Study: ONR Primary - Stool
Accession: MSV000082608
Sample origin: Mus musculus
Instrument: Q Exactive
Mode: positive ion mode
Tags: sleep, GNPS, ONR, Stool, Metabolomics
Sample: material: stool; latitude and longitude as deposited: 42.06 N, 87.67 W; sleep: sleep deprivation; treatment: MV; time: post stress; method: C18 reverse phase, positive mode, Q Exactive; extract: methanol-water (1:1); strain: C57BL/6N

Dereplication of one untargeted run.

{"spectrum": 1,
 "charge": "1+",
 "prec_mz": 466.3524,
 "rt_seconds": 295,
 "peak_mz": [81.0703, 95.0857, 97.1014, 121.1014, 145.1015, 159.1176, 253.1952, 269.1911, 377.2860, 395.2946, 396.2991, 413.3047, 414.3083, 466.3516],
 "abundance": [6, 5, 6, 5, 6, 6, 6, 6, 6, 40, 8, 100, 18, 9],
 "ion": ["C6H9+", "C7H11+", "C7H13+", "C9H13+", "C11H13+", "C12H15+", "C19H25+", "", "", "C27H39O2+", "", "C27H41O3+", "", "C27H48NO5+ precursor"]}
Interpretation: Composition C27H48NO5+; not identified further. Class: Steroids and steroid derivatives.

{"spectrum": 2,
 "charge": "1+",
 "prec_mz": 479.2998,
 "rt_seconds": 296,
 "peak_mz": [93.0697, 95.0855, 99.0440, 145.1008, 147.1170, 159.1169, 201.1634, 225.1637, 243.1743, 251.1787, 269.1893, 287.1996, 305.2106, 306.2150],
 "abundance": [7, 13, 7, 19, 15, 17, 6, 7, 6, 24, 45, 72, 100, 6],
 "ion": ["C7H9+", "C7H11+", "C5H7O2+", "C11H13+", "C11H15+", "C12H15+", "C15H21+", "C17H21+", "C17H23O+", "C19H23+", "C19H25O+", "C19H27O2+", "C19H29O3+", ""]}
Interpretation: Likely formula C27H42O7 ([M+H]+, ion C27H43O7+). Class: Steroids and steroid derivatives.

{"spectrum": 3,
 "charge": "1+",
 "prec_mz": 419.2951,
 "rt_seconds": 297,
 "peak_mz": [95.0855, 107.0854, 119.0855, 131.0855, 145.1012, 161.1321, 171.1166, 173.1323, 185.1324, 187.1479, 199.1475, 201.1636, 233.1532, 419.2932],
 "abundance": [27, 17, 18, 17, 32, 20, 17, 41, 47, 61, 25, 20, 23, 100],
 "ion": ["C7H11+", "C8H11+", "C9H11+", "C10H11+", "C11H13+", "C12H17+", "C13H15+", "C13H17+", "C14H17+", "C14H19+", "C15H19+", "C15H21+", "C15H21O2+", "C29H39O2+ precursor"]}
Interpretation: Composition C29H39O2+; not identified further.

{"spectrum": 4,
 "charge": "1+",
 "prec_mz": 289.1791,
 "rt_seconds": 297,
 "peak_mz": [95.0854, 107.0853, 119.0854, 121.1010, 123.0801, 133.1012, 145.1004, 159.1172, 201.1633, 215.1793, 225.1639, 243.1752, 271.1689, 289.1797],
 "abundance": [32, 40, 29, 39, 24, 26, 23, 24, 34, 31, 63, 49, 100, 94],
 "ion": ["C7H11+", "C8H11+", "C9H11+", "C9H13+", "C8H11O+", "C10H13+", "C11H13+", "C12H15+", "C15H21+", "C16H23+", "C17H21+", "C17H23O+", "C18H23O2+", "C18H25O3+ precursor"]}
Interpretation: Composition C18H25O3+; not identified further.
Possible structures for C18H24O3 [M+H]+ (probability): 9% CC12CCC3C(CC(=O)C4=CCCCC43C)C1COC2=O; 4% Fusaketide A, CC1CCC2C(C=CC3C4C(C)OC(=O)C4C(=O)C32C)C1; 4% CC1=CC2OC(=O)C(=O)C2CCC(C)=CCCC=CCC1; 83% not listed

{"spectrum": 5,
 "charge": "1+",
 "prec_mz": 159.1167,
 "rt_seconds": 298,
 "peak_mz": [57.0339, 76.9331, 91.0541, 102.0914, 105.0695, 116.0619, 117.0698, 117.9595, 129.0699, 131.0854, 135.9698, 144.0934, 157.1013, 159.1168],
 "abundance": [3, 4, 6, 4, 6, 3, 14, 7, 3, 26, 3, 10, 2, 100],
 "ion": ["", "", "C7H7+", "", "C8H9+", "C9H8+•", "C9H9+", "", "C10H9+", "C10H11+", "", "C11H12+•", "", "C12H15+ precursor"]}
Interpretation: Composition C12H15+; not identified further. Possibly formed in the source.

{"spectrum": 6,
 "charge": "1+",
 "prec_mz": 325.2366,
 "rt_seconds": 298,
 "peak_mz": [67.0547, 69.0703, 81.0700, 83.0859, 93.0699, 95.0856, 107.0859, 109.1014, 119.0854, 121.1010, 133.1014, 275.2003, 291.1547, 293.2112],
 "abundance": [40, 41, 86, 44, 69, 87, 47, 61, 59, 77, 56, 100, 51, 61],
 "ion": ["C5H7+", "C5H9+", "C6H9+", "C6H11+", "C7H9+", "C7H11+", "C8H11+", "C8H13+", "C9H11+", "C9H13+", "C10H13+", "C18H27O2+", "", "C18H29O3+"]}
Interpretation: Composition C19H33O4+; not identified further.

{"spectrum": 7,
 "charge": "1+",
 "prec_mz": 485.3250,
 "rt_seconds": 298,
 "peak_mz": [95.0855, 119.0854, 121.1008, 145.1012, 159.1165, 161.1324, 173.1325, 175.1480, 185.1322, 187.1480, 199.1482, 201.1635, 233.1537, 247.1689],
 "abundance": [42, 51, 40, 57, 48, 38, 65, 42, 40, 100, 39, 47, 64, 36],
 "ion": ["C7H11+", "C9H11+", "C9H13+", "C11H13+", "C12H15+", "C12H17+", "C13H17+", "C13H19+", "", "C14H19+", "C15H19+", "C15H21+", "C15H21O2+", "C16H23O2+"]}
Interpretation: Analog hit: Asiatic Acid | CC1CCC2(C(=O)O)CCC3(C)C(=CCC4C5(C)CC(O)C(O)C(C)(CO)C5CCC43C)C2C1C | [M+H-H2O]+ | delta +13.9793 | +O -H2. That gives C30H45O5+. Reads as CH2 oxidized to a carbonyl. The formula is firmer than the structure.

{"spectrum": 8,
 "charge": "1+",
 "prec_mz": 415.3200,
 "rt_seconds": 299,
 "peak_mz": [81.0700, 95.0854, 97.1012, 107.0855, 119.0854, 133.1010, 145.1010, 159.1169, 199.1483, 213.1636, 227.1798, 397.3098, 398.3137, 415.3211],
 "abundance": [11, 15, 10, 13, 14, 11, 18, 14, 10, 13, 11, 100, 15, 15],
 "ion": ["C6H9+", "C7H11+", "C7H13+", "C8H11+", "C9H11+", "C10H13+", "C11H13+", "C12H15+", "C15H19+", "C16H21+", "C17H23+", "C27H41O2+", "", "C27H43O3+ precursor"]}
Interpretation: Composition C27H43O3+; not identified further.

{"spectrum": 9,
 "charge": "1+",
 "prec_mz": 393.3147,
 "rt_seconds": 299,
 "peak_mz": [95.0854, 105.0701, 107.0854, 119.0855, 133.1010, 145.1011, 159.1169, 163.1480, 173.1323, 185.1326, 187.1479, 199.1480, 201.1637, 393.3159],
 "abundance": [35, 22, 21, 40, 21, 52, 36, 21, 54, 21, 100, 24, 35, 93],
 "ion": ["C7H11+", "C8H9+", "C8H11+", "C9H11+", "C10H13+", "C11H13+", "C12H15+", "C12H19+", "C13H17+", "C14H17+", "C14H19+", "C15H19+", "C15H21+", "C28H41O+ precursor"]}
Interpretation: Composition C28H41O+; not identified further.

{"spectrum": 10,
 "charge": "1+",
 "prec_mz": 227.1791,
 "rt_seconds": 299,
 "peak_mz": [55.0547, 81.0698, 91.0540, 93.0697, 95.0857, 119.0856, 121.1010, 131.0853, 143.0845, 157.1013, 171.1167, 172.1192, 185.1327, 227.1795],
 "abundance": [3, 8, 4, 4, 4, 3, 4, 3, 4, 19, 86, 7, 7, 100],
 "ion": ["", "C6H9+", "C7H7+", "C7H9+", "C7H11+", "", "C9H13+", "", "C11H11+", "C12H13+", "C13H15+", "", "C14H17+", "C17H23+ precursor"]}
Interpretation: Composition C17H23+; not identified further.
Possible structures for C17H24O [M+H-H2O]+ (probability): 9% Cc1ccc2c(c1)CCC(C)(O)CCC1(C)CC21; 6% 1,1,4a,6-tetramethyl-3,4,9,9a-tetrahydro-2H-fluoren-9-ol, Cc1ccc2c(c1)C1(C)CCCC(C)(C)C1C2O; 5% CC1(C)CCC(C)(C)c2cc3c(cc21)CCC3O; 80% not listed

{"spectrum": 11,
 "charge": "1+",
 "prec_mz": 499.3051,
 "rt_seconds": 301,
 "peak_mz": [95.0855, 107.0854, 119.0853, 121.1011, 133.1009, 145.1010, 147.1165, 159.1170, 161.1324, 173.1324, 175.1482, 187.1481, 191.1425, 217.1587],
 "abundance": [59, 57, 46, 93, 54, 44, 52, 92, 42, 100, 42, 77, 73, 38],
 "ion": ["C7H11+", "C8H11+", "C9H11+", "C9H13+", "C10H13+", "C11H13+", "C11H15+", "C12H15+", "C12H17+", "C13H17+", "C13H19+", "C14H19+", "C13H19O+", "C15H21O+"]}
Interpretation: Composition C30H43O6+; not identified further. Class: Prenol lipids.

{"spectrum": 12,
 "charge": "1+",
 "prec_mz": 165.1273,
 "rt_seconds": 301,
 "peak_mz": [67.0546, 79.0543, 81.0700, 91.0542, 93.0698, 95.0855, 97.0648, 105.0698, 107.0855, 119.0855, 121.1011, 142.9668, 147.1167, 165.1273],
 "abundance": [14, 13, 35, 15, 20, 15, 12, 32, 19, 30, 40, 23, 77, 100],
 "ion": ["C5H7+", "C6H7+", "C6H9+", "C7H7+", "C7H9+", "C7H11+", "C6H9O+", "C8H9+", "C8H11+", "C9H11+", "C9H13+", "", "C11H15+", "C11H17O+ precursor"]}
Interpretation: Composition C11H17O+; not identified further. Class: Organooxygen compounds. Possibly formed in the source.
